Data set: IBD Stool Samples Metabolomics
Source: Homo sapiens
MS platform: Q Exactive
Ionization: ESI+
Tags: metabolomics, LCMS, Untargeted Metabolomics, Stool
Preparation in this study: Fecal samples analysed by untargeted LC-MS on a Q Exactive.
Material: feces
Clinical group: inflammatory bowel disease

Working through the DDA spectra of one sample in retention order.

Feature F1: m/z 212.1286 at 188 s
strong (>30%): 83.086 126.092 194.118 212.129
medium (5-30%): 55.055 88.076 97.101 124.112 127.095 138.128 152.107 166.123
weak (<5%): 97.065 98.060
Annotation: The ion is C11H18NO3+. Confidence 1.00.
Fragment ions: 212.129 C11H18NO3+ (precursor); 194.118 C11H16NO2+ loss of H2O; 166.123 C10H16NO+ loss of CH2O2; 152.107 C9H14NO+ loss of C2H4O2; 138.128 C9H16N+ loss of C2H2O3; 126.092 C7H12NO+ loss of C4H6O2; 124.112 C8H14N+ loss of C3H4O3; 98.060 C5H8NO+; 97.101 C7H13+; 97.065 C6H9O+; 88.076 C4H10NO+; 83.086 C6H11+; 55.055 C4H7+

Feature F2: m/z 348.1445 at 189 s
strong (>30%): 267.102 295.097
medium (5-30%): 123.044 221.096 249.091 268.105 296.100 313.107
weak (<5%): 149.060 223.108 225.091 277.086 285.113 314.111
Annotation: Likely formula C18H18O6 ([M+NH4]+, ion C18H22NO6+). Confidence 0.98.
Candidates for C18H18O6 [M+NH4]+, with the chance of each: O=C(O)CCc1ccc(O)c(-c2cc(CCC(=O)O)ccc2O)c1: 0.21; 2,2-bis(3-hydroxyphenyl)hexanedioic acid, O=C(O)CCCC(C(=O)O)(c1cccc(O)c1)c1cccc(O)c1: 0.05; something else: 0.74
Fragment ions: 313.107 C18H17O5+ loss of H2O + NH3; 295.097 C18H15O4+ loss of 2 H2O + NH3; 267.102 C17H15O3+ loss of CH7NO3; 249.091 C17H13O2+ loss of CH9NO4; 221.096 C16H13O+; 149.060 C9H9O2+; 123.044 C7H7O2+

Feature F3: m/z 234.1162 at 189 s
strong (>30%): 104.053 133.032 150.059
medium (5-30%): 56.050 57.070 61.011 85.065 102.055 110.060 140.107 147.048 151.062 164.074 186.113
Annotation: Likely formula C10H19NO3S ([M+H]+, ion C10H20NO3S+). Likely class: Carboxylic acids and derivatives. Confidence 0.95.
Fragment ions: 186.113 C9H16NO3+ loss of CH4S; 164.074 C6H14NO2S+ loss of C4H6O; 150.059 C5H12NO2S+ loss of C5H8O; 147.048 C6H11O2S+ loss of C4H9NO; 140.107 C8H14NO+ loss of C2H6O2S; 133.032 C5H9O2S+; 110.060 C6H8NO+; 104.053 C4H10NS+; 102.055 C4H8NO2+; 85.065 C5H9O+; 61.011 C2H5S+; 57.070 C4H9+; 56.050 C3H6N+

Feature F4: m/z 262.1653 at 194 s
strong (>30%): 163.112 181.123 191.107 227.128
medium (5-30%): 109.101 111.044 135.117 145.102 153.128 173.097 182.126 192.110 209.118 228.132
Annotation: Likely formula C12H20O5 ([M+NH4]+, ion C12H24NO5+). Confidence 0.99.
Candidates for C12H20O5 [M+NH4]+, with the chance of each: 4-Oxododecanedioic acid, O=C(O)CCCCCCCC(=O)CCC(=O)O: 0.30; 6-Oxododecanedioic acid, O=C(O)CCCCCC(=O)CCCCC(=O)O: 0.04; something else: 0.66
Fragment ions: 227.128 C12H19O4+ loss of H2O + NH3; 209.118 C12H17O3+ loss of 2 H2O + NH3; 191.107 C12H15O2+ loss of H9NO3; 181.123 C11H17O2+ loss of CH7NO3; 173.097 C12H13O+ loss of H11NO4; 163.112 C11H15O+ loss of CH9NO4; 153.128 C10H17O+; 145.102 C11H13+; 135.117 C10H15+; 111.044 C6H7O2+; 109.101 C8H13+

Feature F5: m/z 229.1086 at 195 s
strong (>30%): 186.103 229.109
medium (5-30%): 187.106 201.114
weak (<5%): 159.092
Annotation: Likely formula C12H12N4O ([M+H]+, ion C12H13N4O+). Confidence 0.72.
Candidates for C12H12N4O [M+H]+, with the chance of each: CC1(C)CC2(C)OC(=N)C1(C#N)C2(C#N)C#N: 0.39; something else: 0.61
Fragment ions: 229.109 C12H13N4O+ (precursor); 201.114 C11H13N4+ loss of CO; 186.103 C11H12N3+ loss of HNCO

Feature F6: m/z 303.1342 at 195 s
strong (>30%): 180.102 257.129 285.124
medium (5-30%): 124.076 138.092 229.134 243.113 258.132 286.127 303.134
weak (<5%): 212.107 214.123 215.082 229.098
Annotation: The ion is C16H19N2O4+. Confidence 0.99.
Fragment ions: 303.134 C16H19N2O4+ (precursor); 285.124 C16H17N2O3+ loss of H2O; 257.129 C15H17N2O2+ loss of CH2O2; 243.113 C14H15N2O2+ loss of C2H4O2; 229.134 C14H17N2O+ loss of C2H2O3; 215.082 C12H11N2O2+ loss of C4H8O2; 214.123 C14H16NO+ loss of C2H3NO3; 180.102 C10H14NO2+; 138.092 C8H12NO+; 124.076 C7H10NO+

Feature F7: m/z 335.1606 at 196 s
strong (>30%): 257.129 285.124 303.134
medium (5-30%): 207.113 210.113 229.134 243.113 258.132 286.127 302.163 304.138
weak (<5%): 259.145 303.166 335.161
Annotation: Likely formula C17H22N2O5 ([M+H]+, ion C17H23N2O5+). Confidence 0.99.
Fragment ions: 335.161 C17H23N2O5+ (precursor); 303.134 C16H19N2O4+ loss of CH4O; 285.124 C16H17N2O3+ loss of CH6O2; 257.129 C15H17N2O2+ loss of C2H6O3; 243.113 C14H15N2O2+ loss of C3H8O3; 229.134 C14H17N2O+; 210.113 C11H16NO3+; 207.113 C11H15N2O2+

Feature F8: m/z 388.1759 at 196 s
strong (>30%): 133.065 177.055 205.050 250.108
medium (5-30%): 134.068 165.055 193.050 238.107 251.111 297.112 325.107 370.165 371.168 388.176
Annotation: Ion formula probably C21H26NO6+. Confidence 0.79.
Fragment ions: 388.176 C21H26NO6+ (precursor); 370.165 C21H24NO5+ loss of H2O; 325.107 C19H17O5+ loss of C2H9NO; 297.112 C18H17O4+ loss of C3H9NO2; 250.108 C13H16NO4+; 238.107 C12H16NO4+; 205.050 C11H9O4+; 193.050 C10H9O4+; 177.055 C10H9O3+; 165.055 C9H9O3+; 133.065 C9H9O+

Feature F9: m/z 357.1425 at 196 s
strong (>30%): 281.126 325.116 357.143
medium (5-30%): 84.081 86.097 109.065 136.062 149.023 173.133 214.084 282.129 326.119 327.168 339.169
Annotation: Likely formula C17H22N2O5 ([M+Na]+, ion C17H22N2NaO5+). Another ion of the same compound would help confirm this. Confidence 0.92.
Fragment ions: 357.143 C17H22N2NaO5+ (precursor); 325.116 C16H18N2NaO4+ loss of CH4O; 281.126 C15H18N2NaO2+ loss of C2H4O3; 214.084 C11H13NNaO2+; 173.133 C13H17+; 149.023 C8H5O3+; 109.065 C7H9O+; 86.097 C5H12N+; 84.081 C5H10N+

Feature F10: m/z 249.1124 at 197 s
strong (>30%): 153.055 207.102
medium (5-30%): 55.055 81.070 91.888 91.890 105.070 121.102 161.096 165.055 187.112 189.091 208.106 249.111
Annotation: The ion is C14H17O4+. Confidence 1.00.
Fragment ions: 249.111 C14H17O4+ (precursor); 207.102 C12H15O3+ loss of C2H2O; 189.091 C12H13O2+ loss of C2H4O2; 187.112 C13H15O+ loss of CH2O3; 165.055 C9H9O3+ loss of C5H8O; 161.096 C11H13O+ loss of C3H4O3; 153.055 C8H9O3+ loss of C6H8O; 121.102 C9H13+; 105.070 C8H9+; 81.070 C6H9+; 55.055 C4H7+

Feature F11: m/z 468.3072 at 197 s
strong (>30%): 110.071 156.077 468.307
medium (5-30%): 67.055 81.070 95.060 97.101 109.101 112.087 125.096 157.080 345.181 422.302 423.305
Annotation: Likely formula C24H41N3O6 ([M+H]+, ion C24H42N3O6+). Confidence 0.94.
Fragment ions: 468.307 C24H42N3O6+ (precursor); 422.302 C23H40N3O4+ loss of CH2O2; 156.077 C6H10N3O2+; 125.096 C8H13O+; 112.087 C5H10N3+; 110.071 C5H8N3+; 109.101 C8H13+; 97.101 C7H13+; 95.060 C5H7N2+; 81.070 C6H9+; 67.055 C5H7+

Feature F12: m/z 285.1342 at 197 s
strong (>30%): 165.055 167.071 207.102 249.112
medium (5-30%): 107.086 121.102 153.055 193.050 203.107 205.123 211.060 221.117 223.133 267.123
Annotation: Likely formula C14H20O6 ([M+H]+, ion C14H21O6+). Confidence 0.95.
Candidates for C14H20O6 [M+H]+, with the chance of each: Cc1c(CCCC(C)O)oc(CCC(=O)O)c1C(=O)O: 0.21; something else: 0.79
Fragment ions: 267.123 C14H19O5+ loss of H2O; 249.112 C14H17O4+ loss of 2 H2O; 223.133 C13H19O3+ loss of CH2O3; 221.117 C13H17O3+ loss of CH2O2 + H2O; 211.060 C10H11O5+ loss of C4H10O; 207.102 C12H15O3+ loss of C2H6O3; 205.123 C13H17O2+ loss of CH4O4; 203.107 C13H15O2+ loss of CH6O4; 167.071 C9H11O3+; 165.055 C9H9O3+; 153.055 C8H9O3+; 121.102 C9H13+; 107.086 C8H11+

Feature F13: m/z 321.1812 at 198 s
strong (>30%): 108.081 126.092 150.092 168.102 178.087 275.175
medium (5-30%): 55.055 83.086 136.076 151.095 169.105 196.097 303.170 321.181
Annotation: The ion is C17H25N2O4+. Confidence 1.00.
Fragment ions: 321.181 C17H25N2O4+ (precursor); 303.170 C17H23N2O3+ loss of H2O; 275.175 C16H23N2O2+ loss of CH2O2; 196.097 C10H14NO3+; 178.087 C10H12NO2+; 168.102 C9H14NO2+; 150.092 C9H12NO+; 136.076 C8H10NO+; 126.092 C7H12NO+; 108.081 C7H10N+; 83.086 C6H11+; 55.055 C4H7+

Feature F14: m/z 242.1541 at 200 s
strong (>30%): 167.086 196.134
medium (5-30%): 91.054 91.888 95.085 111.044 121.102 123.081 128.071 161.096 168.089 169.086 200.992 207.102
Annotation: The ion is C16H20NO+. Likely class: Benzene and substituted derivatives. Confidence 0.97.
Fragment ions: 167.086 C13H11+ loss of C3H9NO; 161.096 C11H13O+ loss of C5H7N; 123.081 C8H11O+; 121.102 C9H13+; 95.085 C7H11+; 91.054 C7H7+

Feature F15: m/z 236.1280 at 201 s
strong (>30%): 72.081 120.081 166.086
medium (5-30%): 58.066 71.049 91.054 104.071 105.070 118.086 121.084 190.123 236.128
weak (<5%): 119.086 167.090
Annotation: Tentative: Phe-C4:0 (C13H17NO3, [M+H]+), CCCC(=O)NC(Cc1ccccc1)C(=O)O, or a close isomer.
Fragment ions: 236.128 C13H18NO3+ (precursor); 190.123 C12H16NO+ loss of CH2O2; 166.086 C9H12NO2+ loss of C4H6O; 120.081 C8H10N+; 119.086 C9H11+; 118.086 C5H12NO2+; 105.070 C8H9+; 91.054 C7H7+; 72.081 C4H10N+; 71.049 C4H7O+

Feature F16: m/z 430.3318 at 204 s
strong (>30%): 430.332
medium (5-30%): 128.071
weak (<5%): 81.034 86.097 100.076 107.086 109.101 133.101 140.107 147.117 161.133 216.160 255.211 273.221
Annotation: The ion is C27H44NO3+. Confidence 0.97.
Fragment ions: 430.332 C27H44NO3+ (precursor); 273.221 C19H29O+; 255.211 C19H27+; 216.160 C11H22NO3+; 161.133 C12H17+; 147.117 C11H15+; 140.107 C8H14NO+; 133.101 C10H13+; 128.071 C6H10NO2+; 109.101 C8H13+; 107.086 C8H11+; 100.076 C5H10NO+; 86.097 C5H12N+; 81.034 C5H5O+

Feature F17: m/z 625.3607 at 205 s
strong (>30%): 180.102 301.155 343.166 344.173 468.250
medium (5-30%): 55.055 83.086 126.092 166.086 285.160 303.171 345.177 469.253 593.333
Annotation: Likely formula C34H48N4O7 ([M+H]+, ion C34H49N4O7+). Likely class: Tetrapyrroles and derivatives. Confidence 0.95.
Fragment ions: 593.333 C33H45N4O6+ loss of CH4O; 468.250 C26H34N3O5+; 344.173 C19H24N2O4+•; 343.166 C19H23N2O4+; 303.171 C17H23N2O3+; 301.155 C17H21N2O3+; 285.160 C17H21N2O2+; 180.102 C10H14NO2+; 166.086 C9H12NO2+; 126.092 C7H12NO+; 83.086 C6H11+; 55.055 C4H7+

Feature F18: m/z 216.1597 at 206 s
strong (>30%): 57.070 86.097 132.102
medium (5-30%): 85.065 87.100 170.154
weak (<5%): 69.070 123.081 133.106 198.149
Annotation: Level 3: related to the [M+H]+ ion of Leu-C7:0, CCCCCCC(=O)NC(CC(C)C)C(=O)O, with -C2H4 (-28.0313 Da). Likely C11H21NO3, observed as [M+H]+.
Fragment ions: 198.149 C11H20NO2+ loss of H2O; 170.154 C10H20NO+ loss of CH2O2; 132.102 C6H14NO2+ loss of C5H8O; 86.097 C5H12N+; 85.065 C5H9O+; 69.070 C5H9+; 57.070 C4H9+

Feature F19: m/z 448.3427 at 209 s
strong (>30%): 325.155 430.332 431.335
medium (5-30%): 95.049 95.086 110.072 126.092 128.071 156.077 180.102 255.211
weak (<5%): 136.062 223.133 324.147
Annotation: The ion is C27H46NO4+. Likely class: Steroids and steroid derivatives. Confidence 0.96.
Fragment ions: 430.332 C27H44NO3+ loss of H2O; 255.211 C19H27+; 223.133 C13H19O3+; 180.102 C10H14NO2+; 128.071 C6H10NO2+; 126.092 C7H12NO+; 95.086 C7H11+; 95.049 C6H7O+

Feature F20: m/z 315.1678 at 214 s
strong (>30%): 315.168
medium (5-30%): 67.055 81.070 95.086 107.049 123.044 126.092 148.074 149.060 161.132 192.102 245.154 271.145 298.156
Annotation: The ion is C16H24N2NaO3+. Another ion of the same compound would help confirm this. Confidence 0.96.
Fragment ions: 315.168 C16H24N2NaO3+ (precursor); 245.154 C16H21O2+ loss of H3N2NaO; 192.102 C11H14NO2+; 161.132 C12H17+; 149.060 C9H9O2+; 148.074 C7H11NNaO+; 126.092 C7H12NO+; 123.044 C7H7O2+; 107.049 C7H7O+; 95.086 C7H11+; 81.070 C6H9+; 67.055 C5H7+

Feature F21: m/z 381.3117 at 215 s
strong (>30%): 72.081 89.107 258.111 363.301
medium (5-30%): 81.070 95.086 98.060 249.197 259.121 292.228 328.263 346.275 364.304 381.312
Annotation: Likely formula C22H40N2O3 ([M+H]+, ion C22H41N2O3+). Confidence 0.81.
Fragment ions: 381.312 C22H41N2O3+ (precursor); 363.301 C22H39N2O2+ loss of H2O; 346.275 C22H36NO2+ loss of H2O + NH3; 328.263 C22H34NO+ loss of 2 H2O + NH3; 292.228 C18H30NO2+ loss of C4H11NO; 249.197 C15H25N2O+; 98.060 C5H8NO+; 95.086 C7H11+; 89.107 C4H13N2+; 81.070 C6H9+; 72.081 C4H10N+

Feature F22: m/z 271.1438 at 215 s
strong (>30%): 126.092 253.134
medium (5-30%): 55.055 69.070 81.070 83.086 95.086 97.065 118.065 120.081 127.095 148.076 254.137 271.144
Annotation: The ion is C16H19N2O2+. Confidence 0.99.
Fragment ions: 271.144 C16H19N2O2+ (precursor); 253.134 C16H17N2O+ loss of H2O; 148.076 C9H10NO+; 126.092 C7H12NO+; 120.081 C8H10N+; 118.065 C8H8N+; 97.065 C6H9O+; 95.086 C7H11+; 83.086 C6H11+; 81.070 C6H9+; 69.070 C5H9+; 55.055 C4H7+

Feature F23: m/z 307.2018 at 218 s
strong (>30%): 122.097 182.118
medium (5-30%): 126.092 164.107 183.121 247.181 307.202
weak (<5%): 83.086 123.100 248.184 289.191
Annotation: Ion formula probably C17H27N2O3+. Confidence 0.51.
Fragment ions: 307.202 C17H27N2O3+ (precursor); 247.181 C15H23N2O+ loss of C2H4O2; 182.118 C10H16NO2+; 164.107 C10H14NO+; 126.092 C7H12NO+; 122.097 C8H12N+

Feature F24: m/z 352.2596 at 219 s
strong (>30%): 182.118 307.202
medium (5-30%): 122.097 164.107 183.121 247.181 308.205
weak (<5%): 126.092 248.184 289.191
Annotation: Ion formula probably C19H34N3O3+. Confidence 0.82.
Fragment ions: 307.202 C17H27N2O3+ loss of C2H7N; 289.191 C17H25N2O2+ loss of C2H9NO; 247.181 C15H23N2O+; 182.118 C10H16NO2+; 164.107 C10H14NO+; 126.092 C7H12NO+; 122.097 C8H12N+

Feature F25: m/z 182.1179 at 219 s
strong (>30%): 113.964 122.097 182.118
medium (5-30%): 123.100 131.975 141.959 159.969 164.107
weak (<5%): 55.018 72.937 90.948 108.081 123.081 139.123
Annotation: Likely formula C10H15NO2 ([M+H]+, ion C10H16NO2+). Confidence 0.99.
Candidates for C10H15NO2 [M+H]+, with the chance of each: 3-(2,4,5-trimethyl-1H-pyrrol-3-yl)propanoic acid, Cc1[nH]c(C)c(CCC(=O)O)c1C: 0.13; 3-(3,4,5-trimethyl-1H-pyrrol-2-yl)propanoic acid, Cc1[nH]c(CCC(=O)O)c(C)c1C: 0.06; something else: 0.81
Fragment ions: 182.118 C10H16NO2+ (precursor); 164.107 C10H14NO+ loss of H2O; 122.097 C8H12N+ loss of C2H4O2

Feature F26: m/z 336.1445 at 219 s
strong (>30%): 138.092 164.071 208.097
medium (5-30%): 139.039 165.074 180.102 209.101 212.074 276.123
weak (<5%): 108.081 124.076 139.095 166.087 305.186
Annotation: The ion is C17H22NO6+. Confidence 0.94.
Fragment ions: 276.123 C15H18NO4+ loss of C2H4O2; 208.097 C11H14NO3+; 180.102 C10H14NO2+; 166.087 C9H12NO2+; 164.071 C9H10NO2+; 139.039 C7H7O3+; 138.092 C8H12NO+; 108.081 C7H10N+

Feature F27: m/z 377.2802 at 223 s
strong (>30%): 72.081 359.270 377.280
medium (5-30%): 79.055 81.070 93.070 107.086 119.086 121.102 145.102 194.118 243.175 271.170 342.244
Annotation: The ion is C22H37N2O3+. Confidence 0.99.
Fragment ions: 377.280 C22H37N2O3+ (precursor); 359.270 C22H35N2O2+ loss of H2O; 342.244 C22H32NO2+ loss of H2O + NH3; 243.175 C17H23O+; 194.118 C11H16NO2+; 145.102 C11H13+; 121.102 C9H13+; 119.086 C9H11+; 107.086 C8H11+; 93.070 C7H9+; 81.070 C6H9+; 79.055 C6H7+; 72.081 C4H10N+

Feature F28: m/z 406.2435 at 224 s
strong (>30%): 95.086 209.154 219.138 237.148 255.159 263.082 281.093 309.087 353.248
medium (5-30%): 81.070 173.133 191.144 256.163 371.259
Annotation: Likely formula C19H32O8 ([M+NH4]+, ion C19H36NO8+). Confidence 0.93.
Fragment ions: 255.159 C14H23O4+; 219.138 C14H19O2+; 209.154 C13H21O2+; 191.144 C13H19O+; 173.133 C13H17+; 95.086 C7H11+; 81.070 C6H9+

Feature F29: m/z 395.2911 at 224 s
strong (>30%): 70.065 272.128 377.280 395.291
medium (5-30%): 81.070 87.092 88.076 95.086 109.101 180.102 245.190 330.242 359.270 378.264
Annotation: The ion is C22H39N2O4+. Confidence 0.99.
Fragment ions: 395.291 C22H39N2O4+ (precursor); 378.264 C22H36NO4+ loss of NH3; 377.280 C22H37N2O3+ loss of H2O; 359.270 C22H35N2O2+ loss of 2 H2O; 330.242 C21H32NO2+ loss of CH7NO2; 245.190 C17H25O+; 180.102 C10H14NO2+; 109.101 C8H13+; 95.086 C7H11+; 88.076 C4H10NO+; 87.092 C4H11N2+; 81.070 C6H9+; 70.065 C4H8N+

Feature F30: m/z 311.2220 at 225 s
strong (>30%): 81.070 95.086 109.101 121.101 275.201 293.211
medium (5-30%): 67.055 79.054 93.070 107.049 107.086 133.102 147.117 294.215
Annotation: The ion is C18H31O4+. Likely class: Fatty Acyls. Confidence 1.00.
Fragment ions: 293.211 C18H29O3+ loss of H2O; 275.201 C18H27O2+ loss of 2 H2O; 147.117 C11H15+; 133.102 C10H13+; 121.101 C9H13+; 109.101 C8H13+; 107.086 C8H11+; 107.049 C7H7O+; 95.086 C7H11+; 93.070 C7H9+; 81.070 C6H9+; 79.054 C6H7+; 67.055 C5H7+

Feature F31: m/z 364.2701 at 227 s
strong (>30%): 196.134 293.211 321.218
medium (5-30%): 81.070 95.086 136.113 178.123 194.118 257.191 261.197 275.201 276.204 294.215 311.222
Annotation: The ion is C18H38NO6+. Likely class: Fatty Acyls. Confidence 0.97.
Fragment ions: 311.222 C18H31O4+ loss of 2 H2O + NH3; 293.211 C18H29O3+ loss of H9NO3; 275.201 C18H27O2+ loss of H11NO4; 196.134 C11H18NO2+; 194.118 C11H16NO2+; 178.123 C11H16NO+; 95.086 C7H11+; 81.070 C6H9+

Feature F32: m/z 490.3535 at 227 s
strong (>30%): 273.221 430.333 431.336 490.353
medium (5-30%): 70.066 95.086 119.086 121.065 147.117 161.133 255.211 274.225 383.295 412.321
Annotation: Likely formula C29H47NO5 ([M+H]+, ion C29H48NO5+). Likely class: Steroids and steroid derivatives. Confidence 0.94.
Candidates for C29H47NO5 [M+H]+, with the chance of each: CC(=O)OC1CC(CO)CNC12OC1CC3C4CCC5CC(O)CCC5(C)C4CCC3(C)C1C2C (in silico): 0.10; something else: 0.90
Fragment ions: 490.353 C29H48NO5+ (precursor); 430.333 C27H44NO3+ loss of C2H4O2; 412.321 C27H42NO2+ loss of C2H6O3; 383.295 C26H39O2+; 273.221 C19H29O+; 255.211 C19H27+; 161.133 C12H17+; 147.117 C11H15+; 121.065 C8H9O+; 119.086 C9H11+; 95.086 C7H11+; 70.066 C4H8N+

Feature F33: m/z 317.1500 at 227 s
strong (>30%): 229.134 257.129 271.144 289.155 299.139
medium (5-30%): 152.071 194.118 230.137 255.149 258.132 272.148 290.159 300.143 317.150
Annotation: Likely formula C17H20N2O4 ([M+H]+, ion C17H21N2O4+). Likely class: Tetrapyrroles and derivatives. Confidence 0.84.
Candidates for C17H20N2O4 [M+H]+, with the chance of each: CCC1=C(C)C(=O)NC1=Cc1[nH]c(C=O)c(CCC(=O)O)c1C (in silico): 0.11; CCC1=C(C)C(=Cc2[nH]c(C=O)c(CCC(=O)O)c2C)NC1=O (in silico): 0.05; something else: 0.84
Fragment ions: 317.150 C17H21N2O4+ (precursor); 299.139 C17H19N2O3+ loss of H2O; 289.155 C16H21N2O3+ loss of CO; 271.144 C16H19N2O2+ loss of CH2O2; 257.129 C15H17N2O2+ loss of C2H4O2; 255.149 C16H19N2O+ loss of CH2O3; 229.134 C14H17N2O+ loss of C3H4O3; 194.118 C11H16NO2+; 152.071 C8H10NO2+
